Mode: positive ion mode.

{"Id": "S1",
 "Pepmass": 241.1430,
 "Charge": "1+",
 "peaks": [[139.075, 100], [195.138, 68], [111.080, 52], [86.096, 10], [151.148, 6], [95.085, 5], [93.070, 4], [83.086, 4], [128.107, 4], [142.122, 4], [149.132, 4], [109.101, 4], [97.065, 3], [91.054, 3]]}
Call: Ion formula C13H21O4+; adduct and structure open. Observed at 3.4 min.
Fragment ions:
195.138 = C12H19O2+
151.148 = C11H19+
139.075 = C8H11O2+
111.080 = C7H11O+
95.085 = C7H11+
93.070 = C7H9+
83.086 = C6H11+

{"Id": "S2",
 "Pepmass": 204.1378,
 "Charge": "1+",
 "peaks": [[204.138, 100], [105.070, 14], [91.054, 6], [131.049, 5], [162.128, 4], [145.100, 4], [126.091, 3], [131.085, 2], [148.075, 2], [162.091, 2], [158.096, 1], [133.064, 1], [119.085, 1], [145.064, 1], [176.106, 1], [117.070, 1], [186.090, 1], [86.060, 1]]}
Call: Ion formula C13H18NO+; adduct and structure open. Observed at 3.4 min.
Fragment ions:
204.138 = C13H18NO+ precursor
176.106 = C11H14NO+
162.128 = C11H16N+
162.091 = C10H12NO+
158.096 = C11H12N+
148.075 = C9H10NO+
145.100 = C11H13+
145.064 = C10H9O+
133.064 = C9H9O+
131.085 = C10H11+
131.049 = C9H7O+
126.091 = C7H12NO+
119.085 = C9H11+
117.070 = C9H9+
105.070 = C8H9+
91.054 = C7H7+
86.060 = C4H8NO+

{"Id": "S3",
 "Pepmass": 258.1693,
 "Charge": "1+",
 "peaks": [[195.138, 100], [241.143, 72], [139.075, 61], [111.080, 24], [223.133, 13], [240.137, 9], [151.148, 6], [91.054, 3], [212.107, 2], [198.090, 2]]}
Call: Ion formula C13H24NO4+; adduct and structure open. Observed at 3.4 min.
Fragment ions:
241.143 = C13H21O4+
223.133 = C13H19O3+
195.138 = C12H19O2+
151.148 = C11H19+
139.075 = C8H11O2+
111.080 = C7H11O+

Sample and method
Species: Homo sapiens
Instrument: Q Exactive
Sample: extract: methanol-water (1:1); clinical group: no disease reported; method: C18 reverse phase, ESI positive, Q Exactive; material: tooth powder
Study: phase2 1000 teeth
Tags: Teeth, Stains
